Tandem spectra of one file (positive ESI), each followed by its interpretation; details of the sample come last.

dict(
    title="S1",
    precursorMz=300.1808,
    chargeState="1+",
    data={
    95.0857: (4, "C7H11+"),
    99.0441: 12,
    109.0649: (6, "C7H9O+ (C8H17NO4 lost)"),
    121.0648: (6, "C8H9O+ (C7H17NO4 lost)"),
    123.0805: 6,
    125.0597: (4, "C7H9O2+ (C8H17NO3 lost)"),
    127.0754: 7,
    133.1013: 4,
    139.0756: 5,
    145.1013: (7, "C11H13+ (C4H13NO5 lost)"),
    147.0805: (5, "C10H11O+ (C5H15NO4 lost)"),
    149.0963: 13,
    159.0807: (8, "C11H11O+ (C4H15NO4 lost)"),
    159.1171: (9, "C12H15+ (C3H11NO5 lost)"),
    161.0961: (9, "C11H13O+ (C4H13NO4 lost)"),
    163.1119: (4, "C11H15O+ (C4H11NO4 lost)"),
    165.0911: 4,
    169.1011: 4,
    173.0964: (4, "C12H13O+ (C3H13NO4 lost)"),
    175.1119: (5, "C12H15O+ (C3H11NO4 lost)"),
    177.0912: 21,
    177.1273: (6, "C12H17O+ (C3H9NO4 lost)"),
    179.1071: 3,
    183.1172: 5,
    187.1119: (21, "C13H15O+ (C2H11NO4 lost)"),
    189.0911: 6,
    191.1068: (8, "C12H15O2+ (C3H11NO3 lost)"),
    195.1017: 19,
    201.1275: (14, "C14H17O+ (CH9NO4 lost)"),
    205.1226: (19, "C13H17O2+ (C2H9NO3 lost)"),
    211.1121: 7,
    219.1382: (11, "C14H19O2+ (CH7NO3 lost)"),
    229.1227: (35, "C15H17O2+ (H9NO3 lost)"),
    247.1332: (100, "C15H19O3+ (2 H2O + NH3 lost)"),
    265.1437: (86, "C15H21O4+ (H2O + NH3 lost)"),
    283.1541: (59, "C15H23O5+ (NH3 lost)")
}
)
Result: Level 3: related to the [M+NH4]+ ion of Isolactarorufin, CC1(C)CC2C(C1)C(C)(O)C13CC1(COC3=O)C2O, with +O (+15.9949 Da). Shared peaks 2, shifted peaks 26. So [M+NH4]+ of C15H22O5. The formula is firmer than the structure. It comes off at 4.2 min.

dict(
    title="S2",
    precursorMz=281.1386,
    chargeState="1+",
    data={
    89.0598: (9, "C4H9O2+ (C11H12O3 lost)"),
    93.0700: (9, "C7H9+ (C8H12O5 lost)"),
    95.0492: (18, "C6H7O+ (C9H14O4 lost)"),
    99.0442: (31, "C5H7O2+ (C10H14O3 lost)"),
    107.0856: (8, "C8H11+ (C7H10O5 lost)"),
    109.0649: (64, "C7H9O+ (C8H12O4 lost)"),
    119.0855: (10, "C9H11+ (C6H10O5 lost)"),
    121.0649: (13, "C8H9O+ (C7H12O4 lost)"),
    123.0806: 9,
    127.0391: (15, "C6H7O3+ (C9H14O2 lost)"),
    135.0805: 14,
    137.0600: (10, "C8H9O2+ (C7H12O3 lost)"),
    139.0755: (22, "C8H11O2+ (C7H10O3 lost)"),
    147.0806: (8, "C10H11O+ (C5H10O4 lost)"),
    149.0963: 22,
    151.0757: (8, "C9H11O2+ (C6H10O3 lost)"),
    157.1015: (9, "C12H13+ (C3H8O5 lost)"),
    159.0807: (8, "C11H11O+ (C4H10O4 lost)"),
    161.0962: (16, "C11H13O+ (C4H8O4 lost)"),
    163.0756: (9, "C10H11O2+ (C5H10O3 lost)"),
    165.0912: (11, "C10H13O2+ (C5H8O3 lost)"),
    175.1119: (18, "C12H15O+ (C3H6O4 lost)"),
    185.0962: (8, "C13H13O+ (C2H8O4 lost)"),
    189.0909: (9, "C12H13O2+ (C3H8O3 lost)"),
    199.1122: (8, "C14H15O+ (CH6O4 lost)"),
    203.1068: (44, "C13H15O2+ (C2H6O3 lost)"),
    205.0861: (8, "C12H13O3+ (C3H8O2 lost)"),
    207.1013: (11, "C12H15O3+ (C3H6O2 lost)"),
    209.1171: (11, "C12H17O3+ (C3H4O2 lost)"),
    217.1224: (13, "C14H17O2+ (CH2O2 + H2O lost)"),
    221.1168: (16, "C13H17O3+ (C2H4O2 lost)"),
    227.1068: (8, "C15H15O2+ (3 H2O lost)"),
    235.1314: 9,
    245.1172: (29, "C15H17O3+ (2 H2O lost)"),
    263.1277: (100, "C15H19O4+ (H2O lost)"),
    281.1373: (75, "C15H21O5+ precursor")
}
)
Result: Ion formula C15H21O5+; adduct and structure open. It comes off at 4.2 min.

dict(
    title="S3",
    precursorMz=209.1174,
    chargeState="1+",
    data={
    81.0701: (11, "C6H9+ (C6H8O3 lost)"),
    91.0543: (7, "C7H7+ (C5H10O3 lost)"),
    93.0700: (19, "C7H9+ (C5H8O3 lost)"),
    95.0492: (8, "C6H7O+ (C6H10O2 lost)"),
    95.0856: (14, "C7H11+ (C5H6O3 lost)"),
    97.0649: (7, "C6H9O+ (C6H8O2 lost)"),
    99.0441: (25, "C5H7O2+ (C7H10O lost)"),
    105.0700: (13, "C8H9+ (C4H8O3 lost)"),
    107.0856: (37, "C8H11+ (C4H6O3 lost)"),
    109.0649: (51, "C7H9O+ (C5H8O2 lost)"),
    109.1013: (7, "C8H13+ (C4H4O3 lost)"),
    111.0441: (8, "C6H7O2+ (C6H10O lost)"),
    111.0806: (7, "C7H11O+ (C5H6O2 lost)"),
    119.0856: (9, "C9H11+ (C3H6O3 lost)"),
    121.0650: (8, "C8H9O+ (C4H8O2 lost)"),
    121.1013: 27,
    123.0805: 16,
    127.0755: (8, "C7H11O2+ (C5H6O lost)"),
    131.0857: (25, "C10H11+ (C2H6O3 lost)"),
    133.0650: (7, "C9H9O+ (C3H8O2 lost)"),
    133.1013: 9,
    135.0806: 15,
    139.0755: (7, "C8H11O2+ (C4H6O lost)"),
    145.1013: (17, "C11H13+ (CH2O2 + H2O lost)"),
    147.0806: (13, "C10H11O+ (C2H6O2 lost)"),
    149.0963: 100,
    151.0755: (67, "C9H11O2+ (C3H6O lost)"),
    163.0755: (7, "C10H11O2+ (C2H6O lost)"),
    163.1119: (17, "C11H15O+ (CH2O2 lost)"),
    167.1069: (31, "C10H15O2+ (C2H2O lost)"),
    173.0964: (15, "C12H13O+ (2 H2O lost)"),
    173.1325: 9,
    191.0699: 8,
    191.1067: (76, "C12H15O2+ (H2O lost)"),
    191.1427: 9,
    209.1167: (54, "C12H17O3+ precursor")
}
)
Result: Ion formula C12H17O3+; adduct and structure open. It comes off at 4.2 min.

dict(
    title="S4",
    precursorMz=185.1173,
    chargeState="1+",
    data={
    79.0545: (17, "C6H7+ (C4H10O3 lost)"),
    81.0701: (21, "C6H9+ (C4H8O3 lost)"),
    83.0493: (4, "C5H7O+ (C5H10O2 lost)"),
    85.0649: (100, "C5H9O+ (C5H8O2 lost)"),
    91.0543: (8, "C7H7+ (C3H10O3 lost)"),
    93.0700: (12, "C7H9+ (C3H8O3 lost)"),
    95.0492: (8, "C6H7O+ (C4H10O2 lost)"),
    95.0856: (12, "C7H11+ (C3H6O3 lost)"),
    97.0649: (6, "C6H9O+ (C4H8O2 lost)"),
    97.1013: (14, "C7H13+ (C3H4O3 lost)"),
    98.0965: 2,
    99.0441: (5, "C5H7O2+ (C5H10O lost)"),
    99.0998: 4,
    105.0699: (5, "C8H9+ (C2H8O3 lost)"),
    107.0493: 3,
    107.0856: (57, "C8H11+ (C2H6O3 lost)"),
    109.0649: (78, "C7H9O+ (C3H8O2 lost)"),
    111.0441: 2,
    111.0804: 3,
    114.0914: 4,
    115.0948: 5,
    121.1012: 27,
    123.0805: 14,
    125.0599: 3,
    125.0962: (36, "C8H13O+ (C2H4O2 lost)"),
    126.0914: 9,
    127.0755: (7, "C7H11O2+ (C3H6O lost)"),
    127.0948: 20,
    131.0856: (26, "C10H11+ (3 H2O lost)"),
    139.0756: 3,
    139.1118: (10, "C9H15O+ (CH2O2 lost)"),
    141.0909: 2,
    149.0962: 35,
    153.0911: 2,
    167.1068: (61, "C10H15O2+ (H2O lost)"),
    185.1174: (3, "C10H17O3+ precursor")
}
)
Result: Ion formula C10H17O3+; adduct and structure open. It comes off at 4.2 min.

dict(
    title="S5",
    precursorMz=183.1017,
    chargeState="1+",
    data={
    79.0545: (8, "C6H7+ (C4H8O3 lost)"),
    81.0701: (18, "C6H9+ (C4H6O3 lost)"),
    83.0493: (17, "C5H7O+ (C5H8O2 lost)"),
    85.0286: (13, "C4H5O2+ (C6H10O lost)"),
    85.0649: 2,
    91.0543: (4, "C7H7+ (C3H8O3 lost)"),
    93.0700: (21, "C7H9+ (C3H6O3 lost)"),
    95.0492: (21, "C6H7O+ (C4H8O2 lost)"),
    95.0856: (48, "C7H11+ (C3H4O3 lost)"),
    97.0649: (29, "C6H9O+ (C4H6O2 lost)"),
    99.0441: (41, "C5H7O2+ (C5H8O lost)"),
    101.0598: 2,
    105.0700: (12, "C8H9+ (C2H6O3 lost)"),
    107.0492: (26, "C7H7O+ (C3H8O2 lost)"),
    107.0856: (4, "C8H11+ (C2H4O3 lost)"),
    109.0649: (8, "C7H9O+ (C3H6O2 lost)"),
    109.1013: (8, "C8H13+ (C2H2O3 lost)"),
    111.0804: 3,
    113.0597: (26, "C6H9O2+ (C4H6O lost)"),
    113.9638: 5,
    119.0856: (29, "C9H11+ (CH2O2 + H2O lost)"),
    121.0649: 2,
    121.1012: 5,
    123.0805: 100,
    125.0598: (43, "C7H9O2+ (C3H6O lost)"),
    125.0958: 3,
    127.0754: (6, "C7H11O2+ (C3H4O lost)"),
    137.0602: 3,
    137.0962: (31, "C9H13O+ (CH2O2 lost)"),
    139.0754: 3,
    141.0910: (11, "C8H13O2+ (C2H2O lost)"),
    147.0805: (27, "C10H11O+ (2 H2O lost)"),
    151.0756: 3,
    155.1067: (10, "C9H15O2+ (CO lost)"),
    165.0911: (61, "C10H13O2+ (H2O lost)"),
    183.1017: (49, "C10H15O3+ precursor")
}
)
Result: Ion formula C10H15O3+; adduct and structure open. It comes off at 4.2 min.

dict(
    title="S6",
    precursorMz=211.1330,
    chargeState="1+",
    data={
    79.0544: 2,
    81.0701: (5, "C6H9+ (C6H10O3 lost)"),
    83.0493: 3,
    91.0542: (4, "C7H7+ (C5H12O3 lost)"),
    93.0699: (26, "C7H9+ (C5H10O3 lost)"),
    95.0492: (7, "C6H7O+ (C6H12O2 lost)"),
    95.0856: (7, "C7H11+ (C5H8O3 lost)"),
    97.0649: 2,
    99.0441: (67, "C5H7O2+ (C7H12O lost)"),
    105.0699: (9, "C8H9+ (C4H10O3 lost)"),
    107.0856: (12, "C8H11+ (C4H8O3 lost)"),
    109.0648: (29, "C7H9O+ (C5H10O2 lost)"),
    109.1012: (5, "C8H13+ (C4H6O3 lost)"),
    111.0804: (8, "C7H11O+ (C5H8O2 lost)"),
    119.0856: 4,
    121.1012: 2,
    123.0804: 11,
    125.0962: (4, "C8H13O+ (C4H6O2 lost)"),
    127.0754: (4, "C7H11O2+ (C5H8O lost)"),
    131.0856: 3,
    133.1012: 40,
    135.0804: 55,
    137.0961: 3,
    141.0910: (7, "C8H13O2+ (C4H6O lost)"),
    147.1169: (6, "C11H15+ (CH2O2 + H2O lost)"),
    149.0963: 2,
    151.1118: (15, "C10H15O+ (C2H4O2 lost)"),
    153.0911: (100, "C9H13O2+ (C3H6O lost)"),
    157.1013: 4,
    165.0912: 2,
    169.1224: 2,
    175.1118: (20, "C12H15O+ (2 H2O lost)"),
    193.1224: (33, "C12H17O2+ (H2O lost)"),
    211.1328: (13, "C12H19O3+ precursor")
}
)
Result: Ion formula C12H19O3+; adduct and structure open. It comes off at 4.2 min.

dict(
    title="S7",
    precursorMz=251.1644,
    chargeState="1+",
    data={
    81.0701: (9, "C6H9+ (C9H14O3 lost)"),
    85.0649: (8, "C5H9O+ (C10H14O2 lost)"),
    93.0700: (22, "C7H9+ (C8H14O3 lost)"),
    95.0492: (8, "C6H7O+ (C9H16O2 lost)"),
    95.0856: (13, "C7H11+ (C8H12O3 lost)"),
    99.0441: (12, "C5H7O2+ (C10H16O lost)"),
    105.0700: (14, "C8H9+ (C7H14O3 lost)"),
    107.0856: (20, "C8H11+ (C7H12O3 lost)"),
    109.0649: (13, "C7H9O+ (C8H14O2 lost)"),
    111.0805: (9, "C7H11O+ (C8H12O2 lost)"),
    119.0856: (11, "C9H11+ (C6H12O3 lost)"),
    123.0804: 10,
    131.0856: (17, "C10H11+ (C5H12O3 lost)"),
    133.1013: 30,
    135.0805: 14,
    137.0962: (6, "C9H13O+ (C6H10O2 lost)"),
    139.0755: (7, "C8H11O2+ (C7H12O lost)"),
    145.1013: (30, "C11H13+ (C4H10O3 lost)"),
    147.1169: (11, "C11H15+ (C4H8O3 lost)"),
    149.1326: (6, "C11H17+ (C4H6O3 lost)"),
    157.1014: (31, "C12H13+ (C3H10O3 lost)"),
    159.1168: (6, "C12H15+ (C3H8O3 lost)"),
    163.1119: (11, "C11H15O+ (C4H8O2 lost)"),
    171.1169: (19, "C13H15+ (C2H8O3 lost)"),
    173.0965: (9, "C12H13O+ (C3H10O2 lost)"),
    173.1326: (40, "C13H17+ (C2H6O3 lost)"),
    175.1118: (24, "C12H15O+ (C3H8O2 lost)"),
    187.1482: (12, "C14H19+ (CH2O2 + H2O lost)"),
    189.1275: (13, "C13H17O+ (C2H6O2 lost)"),
    191.1064: (7, "C12H15O2+ (C3H8O lost)"),
    191.1432: (27, "C13H19O+ (C2H4O2 lost)"),
    197.1326: (19, "C15H17+ (3 H2O lost)"),
    215.1433: (57, "C15H19O+ (2 H2O lost)"),
    233.1191: 8,
    233.1537: (100, "C15H21O2+ (H2O lost)"),
    251.1647: (38, "C15H23O3+ precursor")
}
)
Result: C15H23O3+; most likely C15H22O3 as [M+H]+. No structure assigned. It comes off at 4.2 min.

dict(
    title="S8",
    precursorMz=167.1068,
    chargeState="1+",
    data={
    79.0545: (17, "C6H7+ (C4H8O2 lost)"),
    81.0337: 3,
    81.0701: (23, "C6H9+ (C4H6O2 lost)"),
    84.9598: 3,
    85.0649: (100, "C5H9O+ (C5H6O lost)"),
    91.0543: (12, "C7H7+ (C3H8O2 lost)"),
    93.0699: (17, "C7H9+ (C3H6O2 lost)"),
    95.0492: (4, "C6H7O+ (C4H8O lost)"),
    95.0855: (11, "C7H11+ (C3H4O2 lost)"),
    97.0648: (5, "C6H9O+ (C4H6O lost)"),
    97.1012: (10, "C7H13+ (C3H2O2 lost)"),
    99.0440: 3,
    105.0699: (7, "C8H9+ (C2H6O2 lost)"),
    107.0856: (58, "C8H11+ (C2H4O2 lost)"),
    109.0285: (4, "C6H5O2+ (C4H10 lost)"),
    109.0648: (95, "C7H9O+ (C3H6O lost)"),
    121.1012: 26,
    123.0804: 19,
    125.0961: (31, "C8H13O+ (C2H2O lost)"),
    131.0856: (25, "C10H11+ (2 H2O lost)"),
    139.1118: 4,
    149.0962: 30,
    167.1067: (40, "C10H15O2+ precursor")
}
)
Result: Ion formula C10H15O2+; adduct and structure open. It comes off at 4.3 min.

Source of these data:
Source given for the study: environmental samples
Acquired on: Q Exactive
Study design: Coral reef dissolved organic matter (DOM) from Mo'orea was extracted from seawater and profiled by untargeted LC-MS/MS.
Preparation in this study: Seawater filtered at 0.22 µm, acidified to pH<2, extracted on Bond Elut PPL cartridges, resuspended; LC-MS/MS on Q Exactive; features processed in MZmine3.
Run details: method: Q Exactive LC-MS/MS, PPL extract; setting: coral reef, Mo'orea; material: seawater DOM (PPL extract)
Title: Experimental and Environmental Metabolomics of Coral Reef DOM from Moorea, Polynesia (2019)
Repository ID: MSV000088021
